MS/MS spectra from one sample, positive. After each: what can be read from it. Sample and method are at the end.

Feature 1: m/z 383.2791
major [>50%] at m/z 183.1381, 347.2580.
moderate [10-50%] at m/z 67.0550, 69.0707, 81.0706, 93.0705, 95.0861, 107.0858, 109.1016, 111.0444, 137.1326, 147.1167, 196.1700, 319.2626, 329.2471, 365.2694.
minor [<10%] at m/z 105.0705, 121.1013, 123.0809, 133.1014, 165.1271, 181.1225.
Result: Ion formula C22H39O5+; adduct and structure open. Confidence 1.00. CE 27.5.
Peak formulas, by exact mass: m/z 365.2694 C22H37O4+; m/z 347.2580 C22H35O3+; m/z 329.2471 C22H33O2+; m/z 319.2626 C21H35O2+; m/z 183.1381 C11H19O2+; m/z 181.1225 C11H17O2+; m/z 165.1271 C11H17O+; m/z 147.1167 C11H15+; m/z 137.1326 C10H17+; m/z 133.1014 C10H13+; m/z 123.0809 C8H11O+; m/z 121.1013 C9H13+; m/z 111.0444 C6H7O2+; m/z 109.1016 C8H13+; m/z 107.0858 C8H11+; m/z 105.0705 C8H9+; m/z 95.0861 C7H11+; m/z 93.0705 C7H9+; m/z 81.0706 C6H9+; m/z 69.0707 C5H9+; m/z 67.0550 C5H7+

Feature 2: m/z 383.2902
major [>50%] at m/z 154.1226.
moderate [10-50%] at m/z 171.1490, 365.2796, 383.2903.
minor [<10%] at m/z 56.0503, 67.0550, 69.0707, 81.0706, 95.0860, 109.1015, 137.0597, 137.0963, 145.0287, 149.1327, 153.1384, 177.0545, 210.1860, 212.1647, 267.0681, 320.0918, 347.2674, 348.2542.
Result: C21H39N2O4+; most likely C21H38N2O4 as [M+H]+. No structure assigned. Confidence 0.73. CE 27.5.
Peak formulas, by exact mass: m/z 383.2903 C21H39N2O4+ (precursor); m/z 365.2796 C21H37N2O3+; m/z 171.1490 C9H19N2O+; m/z 154.1226 C9H16NO+; m/z 109.1015 C8H13+; m/z 69.0707 C5H9+; m/z 56.0503 C3H6N+

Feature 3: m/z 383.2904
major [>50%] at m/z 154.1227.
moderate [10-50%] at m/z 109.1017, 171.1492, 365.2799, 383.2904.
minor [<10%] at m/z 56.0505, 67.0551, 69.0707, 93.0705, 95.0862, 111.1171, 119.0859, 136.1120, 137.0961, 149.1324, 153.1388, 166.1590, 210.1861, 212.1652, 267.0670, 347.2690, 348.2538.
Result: C21H39N2O4+; most likely C21H38N2O4 as [M+H]+. No structure assigned. Confidence 0.73. CE 27.5.
Peak formulas, by exact mass: m/z 383.2904 C21H39N2O4+ (precursor); m/z 365.2799 C21H37N2O3+; m/z 347.2690 C21H35N2O2+; m/z 171.1492 C9H19N2O+; m/z 154.1227 C9H16NO+; m/z 109.1017 C8H13+; m/z 69.0707 C5H9+; m/z 56.0505 C3H6N+

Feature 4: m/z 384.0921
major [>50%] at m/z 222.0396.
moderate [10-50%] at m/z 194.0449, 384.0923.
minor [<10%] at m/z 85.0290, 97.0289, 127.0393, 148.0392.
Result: Ion formula C16H18NO10+; adduct and structure open. Confidence 1.00. CE 27.5.
Peak formulas, by exact mass: m/z 384.0923 C16H18NO10+ (precursor); m/z 222.0396 C10H8NO5+; m/z 194.0449 C9H8NO4+

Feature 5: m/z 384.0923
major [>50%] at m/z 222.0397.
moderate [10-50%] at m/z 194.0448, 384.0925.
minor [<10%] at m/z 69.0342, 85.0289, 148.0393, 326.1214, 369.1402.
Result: Ion formula C16H18NO10+; adduct and structure open. Confidence 1.00. CE 27.5.
Peak formulas, by exact mass: m/z 384.0925 C16H18NO10+ (precursor); m/z 222.0397 C10H8NO5+; m/z 194.0448 C9H8NO4+

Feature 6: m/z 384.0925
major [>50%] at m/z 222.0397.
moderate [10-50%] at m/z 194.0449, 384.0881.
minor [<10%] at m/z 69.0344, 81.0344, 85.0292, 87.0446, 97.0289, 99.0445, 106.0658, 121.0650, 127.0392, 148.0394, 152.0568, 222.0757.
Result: Ion formula C16H18NO10+; adduct and structure open. Confidence 1.00. CE 27.5.
Peak formulas, by exact mass: m/z 222.0397 C10H8NO5+; m/z 194.0449 C9H8NO4+; m/z 121.0650 C8H9O+; m/z 85.0292 C4H5O2+

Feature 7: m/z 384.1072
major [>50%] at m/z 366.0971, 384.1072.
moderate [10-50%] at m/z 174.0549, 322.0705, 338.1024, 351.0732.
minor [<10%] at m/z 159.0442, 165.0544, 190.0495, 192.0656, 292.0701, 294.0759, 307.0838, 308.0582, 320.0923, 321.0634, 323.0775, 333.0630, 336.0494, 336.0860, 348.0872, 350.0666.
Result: C20H18NO7+; most likely C20H17NO7 as [M+H]+. No structure assigned. Confidence 0.96. CE 27.5.
Peak formulas, by exact mass: m/z 384.1072 C20H18NO7+ (precursor); m/z 366.0971 C20H16NO6+; m/z 351.0732 C19H13NO6+•; m/z 350.0666 C19H12NO6+; m/z 338.1024 C19H16NO5+; m/z 336.0494 C18H10NO6+; m/z 322.0705 C18H12NO5+; m/z 192.0656 C10H10NO3+; m/z 174.0549 C10H8NO2+; m/z 165.0544 C9H9O3+
Structure candidates for C20H17NO7 [M+H]+, most likely first: COc1ccc2c(c1OC)C(=O)N1CCc3cc4c(cc3C1(O)C2=O)OCO4: 0.22; chilenine, COc1ccc2c(c1OC)C(=O)N1CCc3cc4c(cc3C(=O)C21O)OCO4: 0.07; COc1ccc2c(c1OC)C(=O)OC2(O)C1=NCCc2cc3c(cc21)OCO3: 0.07; none of these: 0.64

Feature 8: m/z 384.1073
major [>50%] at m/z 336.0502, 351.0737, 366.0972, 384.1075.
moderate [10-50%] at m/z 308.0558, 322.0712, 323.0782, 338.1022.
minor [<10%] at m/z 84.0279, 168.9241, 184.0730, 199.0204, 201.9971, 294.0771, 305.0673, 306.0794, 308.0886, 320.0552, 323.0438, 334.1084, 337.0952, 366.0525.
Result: C20H18NO7+; most likely C20H17NO7 as [M+H]+. No structure assigned. Confidence 0.94. CE 27.5.
Peak formulas, by exact mass: m/z 384.1075 C20H18NO7+ (precursor); m/z 366.0972 C20H16NO6+; m/z 351.0737 C19H13NO6+•; m/z 338.1022 C19H16NO5+; m/z 336.0502 C18H10NO6+; m/z 323.0782 C18H13NO5+•; m/z 322.0712 C18H12NO5+; m/z 308.0558 C17H10NO5+
Structure candidates for C20H17NO7 [M+H]+, most likely first: COc1ccc2c(c1OC)C(=O)N1CCc3cc4c(cc3C1(O)C2=O)OCO4: 0.22; chilenine, COc1ccc2c(c1OC)C(=O)N1CCc3cc4c(cc3C(=O)C21O)OCO4: 0.07; COc1ccc2c(c1OC)C(=O)OC2(O)C1=NCCc2cc3c(cc21)OCO3: 0.07; none of these: 0.64

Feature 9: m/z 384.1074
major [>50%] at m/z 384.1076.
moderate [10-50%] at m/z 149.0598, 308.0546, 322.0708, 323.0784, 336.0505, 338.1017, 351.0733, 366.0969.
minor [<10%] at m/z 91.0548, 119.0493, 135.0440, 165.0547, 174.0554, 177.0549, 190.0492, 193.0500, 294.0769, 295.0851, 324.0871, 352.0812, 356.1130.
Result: C20H18NO7+; most likely C20H17NO7 as [M+H]+. No structure assigned. Likely class: Benzazepines. Confidence 0.98. CE 27.5.
Peak formulas, by exact mass: m/z 384.1076 C20H18NO7+ (precursor); m/z 366.0969 C20H16NO6+; m/z 356.1130 C19H18NO6+; m/z 352.0812 C19H14NO6+; m/z 351.0733 C19H13NO6+•; m/z 338.1017 C19H16NO5+; m/z 336.0505 C18H10NO6+; m/z 323.0784 C18H13NO5+•; m/z 322.0708 C18H12NO5+; m/z 308.0546 C17H10NO5+; m/z 294.0769 C17H12NO4+; m/z 193.0500 C10H9O4+; m/z 190.0492 C10H8NO3+; m/z 177.0549 C10H9O3+; m/z 174.0554 C10H8NO2+; m/z 165.0547 C9H9O3+; m/z 149.0598 C9H9O2+; m/z 135.0440 C8H7O2+; m/z 119.0493 C8H7O+; m/z 91.0548 C7H7+

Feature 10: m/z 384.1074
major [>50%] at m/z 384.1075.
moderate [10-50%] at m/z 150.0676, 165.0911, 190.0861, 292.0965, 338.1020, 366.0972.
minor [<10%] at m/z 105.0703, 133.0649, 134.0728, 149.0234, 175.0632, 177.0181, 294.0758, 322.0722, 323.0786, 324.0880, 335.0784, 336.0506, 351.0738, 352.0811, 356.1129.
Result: C20H18NO7+; most likely C20H17NO7 as [M+H]+. No structure assigned. Confidence 0.89. CE 27.5.
Peak formulas, by exact mass: m/z 384.1075 C20H18NO7+ (precursor); m/z 366.0972 C20H16NO6+; m/z 356.1129 C19H18NO6+; m/z 352.0811 C19H14NO6+; m/z 338.1020 C19H16NO5+; m/z 336.0506 C18H10NO6+; m/z 322.0722 C18H12NO5+; m/z 294.0758 C17H12NO4+; m/z 292.0965 C18H14NO3+; m/z 190.0861 C11H12NO2+; m/z 177.0181 C9H5O4+; m/z 165.0911 C10H13O2+; m/z 150.0676 C9H10O2+•; m/z 149.0234 C8H5O3+; m/z 133.0649 C9H9O+
Structure candidates for C20H17NO7 [M+H]+, most likely first: COc1cc2c(cc1OC)C(=O)C1(O)c3ccc4c(c3C(=O)N1CC2)OCO4 (in silico): 0.11; COc1cc2c(cc1OC)C1(O)C(=O)c3ccc4c(c3C(=O)N1CC2)OCO4 (in silico): 0.04; COc1cc2c(cc1OC)C1(O)C(=O)c3cc4c(cc3C(=O)N1CC2)OCO4 (in silico): 0.04; none of these: 0.81

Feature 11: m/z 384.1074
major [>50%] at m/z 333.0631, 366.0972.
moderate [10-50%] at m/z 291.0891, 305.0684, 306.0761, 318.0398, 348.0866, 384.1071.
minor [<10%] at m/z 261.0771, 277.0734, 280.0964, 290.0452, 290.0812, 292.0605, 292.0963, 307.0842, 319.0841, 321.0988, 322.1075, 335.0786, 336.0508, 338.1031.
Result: C20H18NO7+; most likely C20H17NO7 as [M+H]+. No structure assigned. Confidence 0.97. CE 27.5.
Peak formulas, by exact mass: m/z 384.1071 C20H18NO7+ (precursor); m/z 366.0972 C20H16NO6+; m/z 348.0866 C20H14NO5+; m/z 338.1031 C19H16NO5+; m/z 336.0508 C18H10NO6+; m/z 333.0631 C19H11NO5+•; m/z 322.1075 C19H16NO4+; m/z 306.0761 C18H12NO4+; m/z 305.0684 C18H11NO4+•; m/z 292.0963 C18H14NO3+; m/z 292.0605 C17H10NO4+; m/z 291.0891 C18H13NO3+•; m/z 290.0812 C18H12NO3+

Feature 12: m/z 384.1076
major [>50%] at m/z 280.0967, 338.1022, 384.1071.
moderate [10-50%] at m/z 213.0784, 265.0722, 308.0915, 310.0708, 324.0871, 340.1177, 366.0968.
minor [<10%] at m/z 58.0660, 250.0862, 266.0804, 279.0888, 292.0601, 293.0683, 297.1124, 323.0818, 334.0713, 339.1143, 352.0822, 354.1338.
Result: C20H18NO7+; most likely C20H17NO7 as [M+H]+. No structure assigned. Confidence 0.83. CE 27.5.
Peak formulas, by exact mass: m/z 384.1071 C20H18NO7+ (precursor); m/z 366.0968 C20H16NO6+; m/z 352.0822 C19H14NO6+; m/z 340.1177 C19H18NO5+; m/z 338.1022 C19H16NO5+; m/z 324.0871 C18H14NO5+; m/z 310.0708 C17H12NO5+; m/z 308.0915 C18H14NO4+; m/z 293.0683 C17H11NO4+•; m/z 292.0601 C17H10NO4+; m/z 280.0967 C17H14NO3+; m/z 266.0804 C16H12NO3+; m/z 250.0862 C16H12NO2+; m/z 213.0784 C13H11NO2+•; m/z 58.0660 C3H8N+

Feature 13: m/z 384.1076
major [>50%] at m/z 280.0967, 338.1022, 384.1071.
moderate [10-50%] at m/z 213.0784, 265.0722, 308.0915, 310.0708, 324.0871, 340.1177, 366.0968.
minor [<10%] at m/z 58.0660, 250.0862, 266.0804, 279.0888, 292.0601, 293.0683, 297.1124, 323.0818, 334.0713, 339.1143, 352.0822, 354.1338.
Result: C20H18NO7+; most likely C20H17NO7 as [M+H]+. No structure assigned. Confidence 0.83. CE 27.5.
Peak formulas, by exact mass: m/z 384.1071 C20H18NO7+ (precursor); m/z 366.0968 C20H16NO6+; m/z 352.0822 C19H14NO6+; m/z 340.1177 C19H18NO5+; m/z 338.1022 C19H16NO5+; m/z 324.0871 C18H14NO5+; m/z 310.0708 C17H12NO5+; m/z 308.0915 C18H14NO4+; m/z 293.0683 C17H11NO4+•; m/z 292.0601 C17H10NO4+; m/z 280.0967 C17H14NO3+; m/z 266.0804 C16H12NO3+; m/z 250.0862 C16H12NO2+; m/z 213.0784 C13H11NO2+•; m/z 58.0660 C3H8N+

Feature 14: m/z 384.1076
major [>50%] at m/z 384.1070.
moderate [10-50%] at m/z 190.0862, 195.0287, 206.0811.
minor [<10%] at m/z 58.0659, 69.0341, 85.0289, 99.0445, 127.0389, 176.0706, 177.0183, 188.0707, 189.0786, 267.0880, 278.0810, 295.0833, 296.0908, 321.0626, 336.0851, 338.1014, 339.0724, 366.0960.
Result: C20H18NO7+; most likely C20H17NO7 as [M+H]+. No structure assigned. Confidence 0.83. CE 27.5.
Peak formulas, by exact mass: m/z 384.1070 C20H18NO7+ (precursor); m/z 366.0960 C20H16NO6+; m/z 338.1014 C19H16NO5+; m/z 321.0626 C18H11NO5+•; m/z 296.0908 C17H14NO4+; m/z 295.0833 C17H13NO4+•; m/z 206.0811 C11H12NO3+; m/z 195.0287 C9H7O5+; m/z 190.0862 C11H12NO2+; m/z 189.0786 C11H11NO2+•; m/z 188.0707 C11H10NO2+; m/z 177.0183 C9H5O4+; m/z 176.0706 C10H10NO2+; m/z 127.0389 C6H7O3+; m/z 99.0445 C5H7O2+; m/z 85.0289 C4H5O2+; m/z 69.0341 C4H5O+

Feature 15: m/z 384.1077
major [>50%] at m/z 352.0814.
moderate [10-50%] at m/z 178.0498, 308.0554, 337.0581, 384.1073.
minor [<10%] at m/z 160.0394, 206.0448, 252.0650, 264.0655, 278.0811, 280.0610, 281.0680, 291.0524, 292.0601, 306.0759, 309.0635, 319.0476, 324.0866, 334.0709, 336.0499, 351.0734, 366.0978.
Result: C20H18NO7+; most likely C20H17NO7 as [M+H]+. No structure assigned. Confidence 0.84. CE 27.5.
Peak formulas, by exact mass: m/z 384.1073 C20H18NO7+ (precursor); m/z 366.0978 C20H16NO6+; m/z 352.0814 C19H14NO6+; m/z 337.0581 C18H11NO6+•; m/z 336.0499 C18H10NO6+; m/z 334.0709 C19H12NO5+; m/z 324.0866 C18H14NO5+; m/z 308.0554 C17H10NO5+; m/z 306.0759 C18H12NO4+; m/z 292.0601 C17H10NO4+; m/z 280.0610 C16H10NO4+; m/z 278.0811 C17H12NO3+; m/z 206.0448 C10H8NO4+; m/z 178.0498 C9H8NO3+

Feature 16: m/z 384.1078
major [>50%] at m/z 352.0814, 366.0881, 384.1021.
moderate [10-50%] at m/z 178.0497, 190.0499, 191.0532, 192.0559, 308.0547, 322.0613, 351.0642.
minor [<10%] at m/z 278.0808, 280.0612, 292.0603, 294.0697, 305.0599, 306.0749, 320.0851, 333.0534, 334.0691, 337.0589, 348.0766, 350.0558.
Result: Unassigned. CE 27.5.

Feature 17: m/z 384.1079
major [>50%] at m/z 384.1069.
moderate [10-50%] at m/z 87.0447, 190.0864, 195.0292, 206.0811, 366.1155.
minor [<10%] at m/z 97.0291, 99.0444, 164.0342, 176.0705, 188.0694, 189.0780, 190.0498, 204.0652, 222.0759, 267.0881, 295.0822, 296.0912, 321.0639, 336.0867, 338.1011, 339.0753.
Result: C20H18NO7+; most likely C20H17NO7 as [M+H]+. No structure assigned. Confidence 0.84. CE 27.5.
Peak formulas, by exact mass: m/z 384.1069 C20H18NO7+ (precursor); m/z 338.1011 C19H16NO5+; m/z 336.0867 C19H14NO5+; m/z 321.0639 C18H11NO5+•; m/z 296.0912 C17H14NO4+; m/z 295.0822 C14H15O7+; m/z 267.0881 C16H13NO3+•; m/z 222.0759 C11H12NO4+; m/z 206.0811 C11H12NO3+; m/z 204.0652 C11H10NO3+; m/z 195.0292 C9H7O5+; m/z 190.0864 C11H12NO2+; m/z 190.0498 C10H8NO3+; m/z 176.0705 C10H10NO2+; m/z 164.0342 C8H6NO3+; m/z 99.0444 C5H7O2+; m/z 97.0291 C5H5O2+; m/z 87.0447 C4H7O2+

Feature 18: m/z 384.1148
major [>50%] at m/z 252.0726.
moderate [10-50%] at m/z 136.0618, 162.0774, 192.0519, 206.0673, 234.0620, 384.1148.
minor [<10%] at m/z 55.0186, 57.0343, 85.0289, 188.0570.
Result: C14H17N5O8, seen as [M+H]+. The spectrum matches S-N6-succinyladenosine, O=C(O)CC(Nc1ncnc2c1ncn2C1OC(CO)C(O)C1O)C(=O)O (MSI level 2). Compound class: Nucleosides, nucleotides, and analogues > Purine nucleosides. CE 27.5.
Peak formulas, by exact mass: m/z 384.1148 C14H18N5O8+ (precursor); m/z 252.0726 C9H10N5O4+; m/z 234.0620 C9H8N5O3+; m/z 206.0673 C8H8N5O2+; m/z 192.0519 C7H6N5O2+; m/z 188.0570 C8H6N5O+; m/z 162.0774 C7H8N5+; m/z 136.0618 C5H6N5+ protonated adenine; m/z 85.0289 C4H5O2+; m/z 57.0343 C3H5O+; m/z 55.0186 C3H3O+

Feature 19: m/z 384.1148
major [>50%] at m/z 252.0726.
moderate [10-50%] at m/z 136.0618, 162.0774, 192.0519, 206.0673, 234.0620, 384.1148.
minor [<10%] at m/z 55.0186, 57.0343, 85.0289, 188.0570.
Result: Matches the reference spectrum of S-N6-succinyladenosine. Formula C14H17N5O8, ion [M+H]+, structure O=C(O)CC(Nc1ncnc2c1ncn2C1OC(CO)C(O)C1O)C(=O)O. Class: Nucleosides, nucleotides, and analogues > Purine nucleosides. CE 27.5.
Peak formulas, by exact mass: m/z 384.1148 C14H18N5O8+ (precursor); m/z 252.0726 C9H10N5O4+; m/z 234.0620 C9H8N5O3+; m/z 206.0673 C8H8N5O2+; m/z 192.0519 C7H6N5O2+; m/z 188.0570 C8H6N5O+; m/z 162.0774 C7H8N5+; m/z 136.0618 C5H6N5+ protonated adenine; m/z 85.0289 C4H5O2+; m/z 57.0343 C3H5O+; m/z 55.0186 C3H3O+

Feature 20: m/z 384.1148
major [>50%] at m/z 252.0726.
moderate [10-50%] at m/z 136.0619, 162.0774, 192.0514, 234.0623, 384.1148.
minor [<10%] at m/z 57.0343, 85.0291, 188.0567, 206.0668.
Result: S-N6-succinyladenosine, C14H17N5O8, [M+H]+, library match (level 2). SMILES O=C(O)CC(Nc1ncnc2c1ncn2C1OC(CO)C(O)C1O)C(=O)O. Compound class: Nucleosides, nucleotides, and analogues / Purine nucleosides. CE 27.5.
Peak formulas, by exact mass: m/z 384.1148 C14H18N5O8+ (precursor); m/z 252.0726 C9H10N5O4+; m/z 234.0623 C9H8N5O3+; m/z 192.0514 C7H6N5O2+; m/z 188.0567 C8H6N5O+; m/z 162.0774 C7H8N5+; m/z 136.0619 C5H6N5+ protonated adenine; m/z 85.0291 C4H5O2+; m/z 57.0343 C3H5O+

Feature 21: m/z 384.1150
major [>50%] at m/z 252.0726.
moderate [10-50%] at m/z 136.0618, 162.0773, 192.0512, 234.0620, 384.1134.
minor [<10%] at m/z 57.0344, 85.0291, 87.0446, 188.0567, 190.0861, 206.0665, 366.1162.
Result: [M+H]+ of S-N6-succinyladenosine (C14H17N5O8); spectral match. O=C(O)CC(Nc1ncnc2c1ncn2C1OC(CO)C(O)C1O)C(=O)O. Class: Nucleosides, nucleotides, and analogues > Purine nucleosides. CE 27.5.
Peak formulas, by exact mass: m/z 384.1134 C14H18N5O8+ (precursor); m/z 252.0726 C9H10N5O4+; m/z 188.0567 C8H6N5O+; m/z 162.0773 C7H8N5+; m/z 136.0618 C5H6N5+ protonated adenine; m/z 85.0291 C4H5O2+; m/z 57.0344 C3H5O+

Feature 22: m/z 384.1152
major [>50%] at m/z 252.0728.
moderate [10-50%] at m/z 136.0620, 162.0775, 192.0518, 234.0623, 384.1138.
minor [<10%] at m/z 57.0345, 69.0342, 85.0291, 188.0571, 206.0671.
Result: C14H17N5O8, seen as [M+H]+. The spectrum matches S-N6-succinyladenosine, C(CC(=O)O)(Nc1ncnc2c1ncn2C1OC(CO)C(O)C1O)C(=O)O (MSI level 2). (Purine nucleosides). CE 27.5.
Peak formulas, by exact mass: m/z 384.1138 C14H18N5O8+ (precursor); m/z 252.0728 C9H10N5O4+; m/z 234.0623 C9H8N5O3+; m/z 206.0671 C8H8N5O2+; m/z 192.0518 C7H6N5O2+; m/z 188.0571 C8H6N5O+; m/z 162.0775 C7H8N5+; m/z 136.0620 C5H6N5+ protonated adenine; m/z 85.0291 C4H5O2+; m/z 69.0342 C4H5O+; m/z 57.0345 C3H5O+

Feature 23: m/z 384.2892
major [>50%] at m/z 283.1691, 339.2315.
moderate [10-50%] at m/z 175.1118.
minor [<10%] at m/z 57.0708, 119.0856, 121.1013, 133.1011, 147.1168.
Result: Ion formula C25H38NO2+; adduct and structure open. Likely class: Benzene and substituted derivatives. Confidence 0.97. CE 27.5.
Peak formulas, by exact mass: m/z 339.2315 C23H31O2+; m/z 283.1691 C19H23O2+; m/z 175.1118 C12H15O+; m/z 147.1168 C11H15+; m/z 133.1011 C10H13+; m/z 121.1013 C9H13+; m/z 57.0708 C4H9+

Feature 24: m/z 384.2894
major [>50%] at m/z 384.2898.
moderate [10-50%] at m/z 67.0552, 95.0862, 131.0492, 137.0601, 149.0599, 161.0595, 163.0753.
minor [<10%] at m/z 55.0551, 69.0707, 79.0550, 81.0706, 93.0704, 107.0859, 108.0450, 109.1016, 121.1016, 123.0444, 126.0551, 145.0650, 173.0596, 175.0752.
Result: Ion formula C25H38NO2+; adduct and structure open. Confidence 0.99. CE 27.5.
Peak formulas, by exact mass: m/z 384.2898 C25H38NO2+ (precursor); m/z 175.0752 C11H11O2+; m/z 173.0596 C11H9O2+; m/z 163.0753 C10H11O2+; m/z 161.0595 C10H9O2+; m/z 149.0599 C9H9O2+; m/z 145.0650 C10H9O+; m/z 137.0601 C8H9O2+; m/z 131.0492 C9H7O+; m/z 126.0551 C6H8NO2+; m/z 123.0444 C7H7O2+; m/z 121.1016 C9H13+; m/z 109.1016 C8H13+; m/z 108.0450 C6H6NO+; m/z 107.0859 C8H11+; m/z 95.0862 C7H11+; m/z 93.0704 C7H9+; m/z 81.0706 C6H9+; m/z 79.0550 C6H7+; m/z 69.0707 C5H9+; m/z 67.0552 C5H7+; m/z 55.0551 C4H7+

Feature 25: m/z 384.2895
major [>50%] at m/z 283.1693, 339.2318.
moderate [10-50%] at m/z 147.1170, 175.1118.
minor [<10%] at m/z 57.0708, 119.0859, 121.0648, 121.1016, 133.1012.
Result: Ion formula C25H38NO2+; adduct and structure open. Likely class: Benzene and substituted derivatives. Confidence 0.97. CE 27.5.
Peak formulas, by exact mass: m/z 339.2318 C23H31O2+; m/z 283.1693 C19H23O2+; m/z 175.1118 C12H15O+; m/z 147.1170 C11H15+; m/z 133.1012 C10H13+; m/z 121.1016 C9H13+; m/z 57.0708 C4H9+

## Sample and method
Source given for the study: Coptis chinensis
MS platform: Q Exactive
Title: Reference metabolome of Coptis chinensis, several tissues, redundant spectra removed
